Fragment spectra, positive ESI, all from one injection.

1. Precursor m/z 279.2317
{"data": [[67.0550, 80, "C5H7+"], [69.0705, 6, "C5H9+"], [79.0545, 4], [81.0705, 100, "C6H9+"], [83.0862, 4], [91.0547, 3], [93.0700, 5, "C7H9+"], [95.0860, 87, "C7H11+"], [107.0855, 4], [109.1014, 37, "C8H13+"], [121.1009, 4], [123.1171, 28, "C9H15+"], [135.1167, 4, "C10H15+"], [137.1320, 19, "C10H17+"], [149.0229, 4], [151.1476, 4], [223.1685, 4], [279.2313, 44, "precursor"]]}
Interpretation: Composition C18H31O2+; not identified further. Likely class: Fatty Acyls. Confidence 1.00. tR 4.6 min.

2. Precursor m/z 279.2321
{"data": [[55.0551, 5, "C4H7+"], [67.0551, 87, "C5H7+"], [69.0708, 9, "C5H9+"], [79.0549, 8, "C6H7+"], [81.0707, 100, "C6H9+"], [83.0861, 5, "C6H11+"], [93.0705, 9, "C7H9+"], [95.0862, 90, "C7H11+"], [107.0862, 7, "C8H11+"], [109.1017, 35, "C8H13+"], [121.1016, 8, "C9H13+"], [123.1172, 21, "C9H15+"], [131.0856, 5, "C10H11+"], [135.1167, 5, "C10H15+"], [137.1324, 14, "C10H17+"], [151.1489, 6, "C11H19+"], [173.1329, 7], [279.2323, 32, "precursor"]]}
Interpretation: Composition C18H31O2+; not identified further. Confidence 1.00. tR 4.6 min.

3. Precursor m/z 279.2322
{"data": [[67.0551, 96, "C5H7+"], [69.0708, 9, "C5H9+"], [79.0548, 6, "C6H7+"], [81.0706, 100, "C6H9+"], [83.0861, 6, "C6H11+"], [92.0068, 5], [93.0705, 11, "C7H9+"], [95.0861, 92, "C7H11+"], [107.0860, 10, "C8H11+"], [109.1016, 29, "C8H13+"], [121.1012, 6, "C9H13+"], [123.1171, 19, "C9H15+"], [131.0857, 7, "C10H11+"], [135.1168, 8, "C10H15+"], [137.1325, 12, "C10H17+"], [173.1324, 9], [223.1697, 5, "C14H23O2+ (loss of C4H8)"], [279.2319, 24, "precursor"]]}
Interpretation: Composition C18H31O2+; not identified further. Confidence 1.00. tR 4.7 min.

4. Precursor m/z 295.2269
{"data": [[55.0552, 33, "C4H7+"], [67.0551, 49, "C5H7+"], [71.0864, 46, "C5H11+"], [79.0549, 39, "C6H7+"], [81.0706, 68, "C6H9+"], [83.0863, 39, "C6H11+"], [93.0704, 68, "C7H9+"], [95.0860, 46, "C7H11+"], [99.0811, 39, "C6H11O+"], [107.0860, 29, "C8H11+"], [111.0808, 47, "C7H11O+"], [121.1013, 28, "C9H13+"], [133.1013, 28, "C10H13+"], [135.1171, 27, "C10H15+"], [149.1326, 27, "C11H17+"], [151.1122, 31, "C10H15O+"], [277.2162, 100, "C18H29O2+ (loss of H2O)"], [295.2265, 56, "precursor"]]}
Interpretation: Composition C18H31O3+; not identified further. Confidence 1.00. tR 4.7 min.

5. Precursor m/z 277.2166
{"data": [[67.0551, 33, "C5H7+"], [69.0707, 17, "C5H9+"], [71.0864, 35, "C5H11+"], [79.0550, 41, "C6H7+"], [81.0706, 38, "C6H9+"], [91.0547, 20, "C7H7+"], [93.0705, 70, "C7H9+"], [95.0860, 34, "C7H11+"], [99.0810, 25, "C6H11O+"], [105.0701, 17, "C8H9+"], [107.0861, 34, "C8H11+"], [119.0857, 13, "C9H11+"], [121.1016, 32, "C9H13+"], [135.1168, 38, "C10H15+"], [149.1326, 15, "C11H17+"], [151.1117, 12, "C10H15O+"], [179.1431, 35, "C12H19O+ (loss of C6H10O)"], [277.2162, 100, "precursor"]]}
Interpretation: Composition C18H29O2+; not identified further. Confidence 1.00. tR 4.8 min.

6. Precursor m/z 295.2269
{"data": [[67.0550, 33, "C5H7+"], [71.0862, 57, "C5H11+"], [79.0548, 30, "C6H7+"], [81.0705, 43, "C6H9+"], [83.0861, 13, "C6H11+"], [91.0549, 14, "C7H7+"], [93.0703, 45, "C7H9+"], [95.0859, 30, "C7H11+"], [99.0808, 43, "C6H11O+"], [107.0857, 27, "C8H11+"], [109.1014, 17, "C8H13+"], [119.0859, 15, "C9H11+"], [121.1012, 34, "C9H13+"], [135.1167, 36, "C10H15+"], [151.1117, 17, "C10H15O+"], [161.1322, 16, "C12H17+"], [179.1427, 100, "C12H19O+"], [277.2159, 87]]}
Interpretation: Composition C18H31O3+; not identified further. Confidence 1.00. tR 4.8 min.

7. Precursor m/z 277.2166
{"data": [[67.0551, 35, "C5H7+"], [71.0864, 48, "C5H11+"], [79.0550, 41, "C6H7+"], [81.0706, 62, "C6H9+"], [91.0550, 22, "C7H7+"], [93.0705, 75, "C7H9+"], [95.0861, 39, "C7H11+"], [99.0811, 27, "C6H11O+"], [105.0703, 17, "C8H9+"], [107.0860, 52, "C8H11+"], [119.0859, 16, "C9H11+"], [121.1016, 56, "C9H13+"], [135.1168, 58, "C10H15+"], [149.1327, 21, "C11H17+"], [151.1121, 16, "C10H15O+"], [179.1432, 64, "C12H19O+ (loss of C6H10O)"], [235.1695, 47, "C15H23O2+ (loss of C3H6)"], [277.2165, 100, "precursor"]]}
Interpretation: Composition C18H29O2+; not identified further. Confidence 1.00. tR 4.8 min.

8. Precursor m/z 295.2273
{"data": [[67.0551, 20, "C5H7+"], [69.0709, 15, "C5H9+"], [71.0864, 46, "C5H11+"], [79.0550, 25, "C6H7+"], [81.0707, 27, "C6H9+"], [83.0862, 15, "C6H11+"], [91.0550, 15, "C7H7+"], [93.0706, 38, "C7H9+"], [95.0862, 23, "C7H11+"], [99.0811, 51, "C6H11O+"], [105.0703, 19, "C8H9+"], [107.0862, 22, "C8H11+"], [121.1015, 21, "C9H13+"], [135.1171, 22, "C10H15+"], [151.1120, 30, "C10H15O+"], [161.1325, 23, "C12H17+"], [179.1432, 41, "C12H19O+"], [277.2164, 100, "C18H29O2+ (loss of H2O)"]]}
Interpretation: Composition C18H31O3+; not identified further. Confidence 1.00. tR 4.8 min.

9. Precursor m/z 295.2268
{"data": [[67.0551, 21, "C5H7+"], [69.0707, 21, "C5H9+"], [79.0550, 15, "C6H7+"], [81.0342, 22, "C5H5O+"], [81.0706, 23, "C6H9+"], [83.0499, 8, "C5H7O+"], [91.0548, 8, "C7H7+"], [93.0704, 21, "C7H9+"], [95.0497, 18, "C6H7O+"], [95.0861, 12, "C7H11+"], [105.0703, 10, "C8H9+"], [107.0860, 16, "C8H11+"], [109.1016, 10, "C8H13+"], [133.1014, 13, "C10H13+"], [147.1172, 8, "C11H15+"], [151.1118, 40, "C10H15O+"], [161.1326, 8, "C12H17+"], [277.2162, 100, "C18H29O2+ (loss of H2O)"]]}
Interpretation: Composition C18H31O3+; not identified further. Confidence 1.00. tR 4.9 min.

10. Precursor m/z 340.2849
{"data": [[67.0550, 4], [69.0707, 10, "C5H9+"], [81.0342, 5, "C5H5O+"], [81.0702, 10, "C6H9+"], [93.0700, 3], [95.0497, 5, "C6H7O+"], [107.0859, 6, "C8H11+"], [109.1016, 4], [147.1161, 4], [151.1119, 18, "C10H15O+"], [161.1325, 4], [277.2162, 100, "C18H29O2+ (loss of C2H9NO)"], [295.2265, 44]]}
Interpretation: Composition C20H38NO3+; not identified further. Confidence 1.00. tR 4.9 min.
Possible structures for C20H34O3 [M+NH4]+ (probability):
  11-(5-pentylfuran-2-yl)undecanoic acid, CCCCCc1ccc(CCCCCCCCCCC(=O)O)o1, p=38%
  CCCc1oc(CCCCCCCCCCC(=O)O)c(C)c1C, p=5%
  ethyl 9-(5-pentylfuran-2-yl)nonanoate, CCCCCc1ccc(CCCCCCCCC(=O)OCC)o1, p=4%
  something else, p=53%

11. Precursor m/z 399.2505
{"data": [[55.0549, 20, "C4H7+"], [57.0708, 79, "C4H9+"], [71.0863, 6], [83.0862, 26, "C6H11+"], [92.0053, 5], [98.9845, 19, "H4O4P+"], [101.0964, 40, "C6H13O+"], [143.0105, 14, "C2H8O5P+"], [147.0657, 4], [156.0537, 4], [157.9908, 3], [199.0729, 92, "C6H16O5P+"], [296.2941, 27], [299.1612, 100], [310.3098, 7], [399.2519, 58, "precursor"]]}
Interpretation: Neutral formula C18H39O7P ([M+H]+); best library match Tri(butoxyethyl)phosphate, SMILES CCCCOCCOP(=O)(OCCOCCCC)OCCOCCCC. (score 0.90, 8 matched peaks). tR 4.9 min.

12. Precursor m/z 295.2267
{"data": [[67.0551, 29, "C5H7+"], [69.0708, 22, "C5H9+"], [79.0549, 19, "C6H7+"], [81.0342, 27, "C5H5O+"], [81.0707, 27, "C6H9+"], [83.0498, 11, "C5H7O+"], [91.0548, 9, "C7H7+"], [93.0705, 23, "C7H9+"], [95.0498, 24, "C6H7O+"], [95.0863, 16, "C7H11+"], [105.0704, 12, "C8H9+"], [107.0859, 18, "C8H11+"], [109.1016, 13, "C8H13+"], [121.1015, 9, "C9H13+"], [133.1013, 15, "C10H13+"], [151.1119, 45, "C10H15O+"], [161.1332, 13, "C12H17+"], [277.2162, 100, "C18H29O2+ (loss of H2O)"]]}
Interpretation: Composition C18H31O3+; not identified further. Likely class: Fatty Acyls. Confidence 1.00. tR 4.9 min.

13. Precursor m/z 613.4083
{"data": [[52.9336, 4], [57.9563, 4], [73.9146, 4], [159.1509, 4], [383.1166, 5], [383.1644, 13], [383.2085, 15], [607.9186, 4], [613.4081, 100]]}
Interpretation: Not annotated. tR 4.9 min.

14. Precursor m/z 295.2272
{"data": [[67.0551, 11, "C5H7+"], [69.0708, 10, "C5H9+"], [79.0549, 9, "C6H7+"], [81.0342, 7, "C5H5O+"], [81.0705, 21, "C6H9+"], [93.0705, 13, "C7H9+"], [95.0496, 8, "C6H7O+"], [95.0862, 8, "C7H11+"], [107.0858, 9, "C8H11+"], [109.0650, 7, "C7H9O+"], [111.0444, 13, "C6H7O2+"], [133.1014, 7, "C10H13+"], [137.0597, 100, "C8H9O2+"], [151.1117, 14, "C10H15O+"], [231.1748, 8, "C16H23O+ (loss of C2H8O2)"], [249.1851, 10, "C16H25O2+ (loss of C2H6O)"], [277.1800, 40], [277.2162, 44, "C18H29O2+ (loss of H2O)"]]}
Interpretation: Composition C18H31O3+; not identified further. Confidence 1.00. tR 5.0 min.

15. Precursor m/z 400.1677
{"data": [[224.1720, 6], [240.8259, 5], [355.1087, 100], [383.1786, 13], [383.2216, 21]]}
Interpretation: Not annotated. tR 5.1 min.

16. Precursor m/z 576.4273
{"data": [[81.0708, 28, "C6H9+"], [95.0860, 11, "C7H11+"], [107.0861, 12, "C8H11+"], [109.0654, 17, "C7H9O+"], [119.0859, 7, "C9H11+"], [133.1017, 14, "C10H13+"], [135.1171, 20, "C10H15+"], [157.1012, 7, "C12H13+"], [159.1172, 14, "C12H15+"], [161.1330, 12, "C12H17+"], [189.1639, 7, "C14H21+"], [363.2695, 29], [381.2784, 46], [383.2114, 11], [399.2902, 100, "C26H39O3+"], [471.3458, 13], [516.4041, 25], [576.4251, 47, "precursor"]]}
Interpretation: Composition C34H58NO6+; not identified further. Confidence 0.96. tR 5.1 min.

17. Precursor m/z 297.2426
{"data": [[55.0550, 6, "C4H7+"], [57.0708, 12, "C4H9+"], [67.0551, 14, "C5H7+"], [69.0708, 9, "C5H9+"], [71.0865, 19, "C5H11+"], [81.0707, 22, "C6H9+"], [83.0861, 7, "C6H11+"], [95.0862, 28, "C7H11+"], [97.1016, 6, "C7H13+"], [109.1015, 9, "C8H13+"], [116.0533, 12], [121.1014, 6, "C9H13+"], [123.1170, 7, "C9H15+"], [141.1274, 9, "C9H17O+"], [169.1588, 16, "C11H21O+"], [183.1381, 100, "C11H19O2+"], [251.2374, 21, "C17H31O+ (loss of CH2O2)"], [279.2315, 19]]}
Interpretation: Composition C18H33O3+; not identified further. Confidence 1.00. tR 5.1 min.

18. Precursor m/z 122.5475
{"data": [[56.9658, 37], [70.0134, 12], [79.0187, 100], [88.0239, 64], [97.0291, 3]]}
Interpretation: Unassigned. tR 5.4 min.

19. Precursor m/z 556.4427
{"data": [[89.0604, 100, "C4H9O2+"], [133.0861, 48, "C6H13O3+"], [177.1126, 12, "C8H17O4+"], [371.2276, 50, "C16H35O9+"], [383.2035, 4], [383.2470, 3], [556.4422, 23, "precursor"]]}
Interpretation: C28H62NO9+; most likely C28H58O9 as [M+NH4]+. No structure assigned. Confidence 0.98. tR 5.4 min.
Possible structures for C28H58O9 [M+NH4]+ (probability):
  Octaethylene glycol monododecyl ether, CCCCCCCCCCCCOCCOCCOCCOCCOCCOCCOCCOCCO, p=54%
  something else, p=46%

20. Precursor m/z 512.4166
{"data": [[89.0604, 100, "C4H9O2+"], [133.0861, 51, "C6H13O3+"], [177.1122, 12, "C8H17O4+"], [283.1740, 3], [327.2013, 69, "C14H31O8+"], [495.3895, 4, "C26H55O8+ (loss of NH3)"], [512.4171, 16, "precursor"]]}
Interpretation: C26H58NO8+; most likely C26H54O8 as [M+NH4]+. No structure assigned. Confidence 0.96. tR 5.4 min.
Possible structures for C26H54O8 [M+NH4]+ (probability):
  Dodecylheptaglycol, CCCCCCCCCCCCOCCOCCOCCOCCOCCOCCOCCO, p=30%
  CCCCCCCCCCC(C)OCCOCCOCCOCCOCCOCCOCCO (in silico), p=5%
  something else, p=65%

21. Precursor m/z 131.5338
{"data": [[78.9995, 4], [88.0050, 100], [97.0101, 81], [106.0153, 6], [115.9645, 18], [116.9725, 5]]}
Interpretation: No confident match or formula. tR 5.4 min.

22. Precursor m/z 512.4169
{"data": [[87.0447, 4], [89.0605, 100, "C4H9O2+"], [133.0862, 53, "C6H13O3+"], [177.1124, 11, "C8H17O4+"], [327.2016, 58, "C14H31O8+"], [495.3914, 4, "C26H55O8+ (loss of NH3)"], [512.4160, 16, "precursor"]]}
Interpretation: C26H58NO8+; most likely C26H54O8 as [M+NH4]+. No structure assigned. Confidence 0.96. tR 5.4 min.
Possible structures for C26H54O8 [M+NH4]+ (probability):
  Dodecylheptaglycol, CCCCCCCCCCCCOCCOCCOCCOCCOCCOCCOCCO, p=30%
  CCCCCCCCCCC(C)OCCOCCOCCOCCOCCOCCOCCO (in silico), p=5%
  something else, p=65%

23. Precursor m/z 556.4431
{"data": [[87.0447, 4, "C4H7O2+"], [89.0605, 100, "C4H9O2+"], [133.0862, 53, "C6H13O3+"], [177.1122, 11, "C8H17O4+"], [371.2280, 67, "C16H35O9+"], [539.4147, 4], [556.4431, 32, "precursor"]]}
Interpretation: C28H62NO9+; most likely C28H58O9 as [M+NH4]+. No structure assigned. Confidence 0.98. tR 5.4 min.
Possible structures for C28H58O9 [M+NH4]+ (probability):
  Octaethylene glycol monododecyl ether, CCCCCCCCCCCCOCCOCCOCCOCCOCCOCCOCCOCCO, p=55%
  something else, p=45%

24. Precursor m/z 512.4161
{"data": [[89.0605, 100, "C4H9O2+"], [107.0708, 5, "C4H11O3+"], [133.0862, 50, "C6H13O3+"], [177.1124, 12, "C8H17O4+"], [327.2017, 77, "C14H31O8+"], [495.3882, 7], [512.4200, 20, "precursor"]]}
Interpretation: C26H58NO8+; most likely C26H54O8 as [M+NH4]+. No structure assigned. Likely class: Organooxygen compounds. Confidence 0.96. tR 5.5 min.
Possible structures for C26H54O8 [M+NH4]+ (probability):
  Dodecylheptaglycol, CCCCCCCCCCCCOCCOCCOCCOCCOCCOCCOCCO, p=30%
  CCCCCCCCCCC(C)OCCOCCOCCOCCOCCOCCOCCO (in silico), p=5%
  something else, p=65%

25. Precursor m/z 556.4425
{"data": [[87.0446, 3], [89.0605, 100, "C4H9O2+"], [133.0862, 49, "C6H13O3+"], [177.1124, 13, "C8H17O4+"], [371.2283, 67, "C16H35O9+"], [539.4158, 4], [556.4434, 34, "precursor"]]}
Interpretation: C28H62NO9+; most likely C28H58O9 as [M+NH4]+. No structure assigned. Confidence 0.99. tR 5.5 min.
Possible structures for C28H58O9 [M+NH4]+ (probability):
  Octaethylene glycol monododecyl ether, CCCCCCCCCCCCOCCOCCOCCOCCOCCOCCOCCOCCO, p=55%
  something else, p=45%

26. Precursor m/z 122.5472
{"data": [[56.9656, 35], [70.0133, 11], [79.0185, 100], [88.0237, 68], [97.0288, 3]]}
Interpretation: No confident match or formula. tR 5.5 min.

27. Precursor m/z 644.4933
{"data": [[57.0707, 15, "C4H9+"], [71.0862, 17, "C5H11+"], [85.1020, 4, "C6H13+"], [87.0446, 4, "C4H7O2+"], [89.0604, 100, "C4H9O2+"], [133.0860, 37, "C6H13O3+"], [177.1121, 6, "C8H17O4+"], [293.1198, 3], [327.7848, 3], [424.7661, 3], [459.2806, 15, "C20H43O11+"], [627.4655, 14], [644.4935, 41, "precursor"]]}
Interpretation: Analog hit: Polidocanol | CCCCCCCCCCCCOCCOCCOCCOCCOCCOCCOCCOCCOCCO | [M+NH4]+ | delta +44.0262 | +C2H4O. Likely C32H66O11, observed as [M+NH4]+. The link is tentative. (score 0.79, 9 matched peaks). tR 5.5 min.

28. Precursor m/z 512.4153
{"data": [[57.0707, 15, "C4H9+"], [71.0862, 16, "C5H11+"], [85.1016, 8, "C6H13+"], [89.0602, 100, "C4H9O2+"], [133.0858, 48, "C6H13O3+"], [177.1121, 15, "C8H17O4+"], [327.2009, 44], [383.1965, 5], [495.3885, 32], [512.4135, 25, "precursor"]]}
Interpretation: C26H58NO8+; most likely C26H54O8 as [M+NH4]+. No structure assigned. Confidence 0.93. tR 5.5 min.
Possible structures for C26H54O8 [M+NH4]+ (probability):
  Dodecylheptaglycol, CCCCCCCCCCCCOCCOCCOCCOCCOCCOCCOCCO, p=30%
  CCCCCCCCCCC(C)OCCOCCOCCOCCOCCOCCOCCO (in silico), p=5%
  something else, p=65%

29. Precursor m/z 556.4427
{"data": [[89.0603, 100, "C4H9O2+"], [130.1021, 3], [133.0858, 48, "C6H13O3+"], [145.1744, 3], [150.9132, 3], [177.1126, 14, "C8H17O4+"], [233.2008, 4], [295.1258, 4], [310.2548, 4], [371.2267, 43], [402.9923, 3], [539.4130, 5], [556.4415, 24, "precursor"]]}
Interpretation: C28H62NO9+; most likely C28H58O9 as [M+NH4]+. No structure assigned. Confidence 0.98. tR 5.6 min.
Possible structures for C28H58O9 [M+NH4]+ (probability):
  Octaethylene glycol monododecyl ether, CCCCCCCCCCCCOCCOCCOCCOCCOCCOCCOCCOCCO, p=54%
  something else, p=46%

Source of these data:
Organism or sample type: Quassia africana
Instrument: Q Exactive
Material: leaves
Extract: ethyl acetate (100%)
Method: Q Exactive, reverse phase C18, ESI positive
Title: sdiv ecometabolomics toydataset
MassIVE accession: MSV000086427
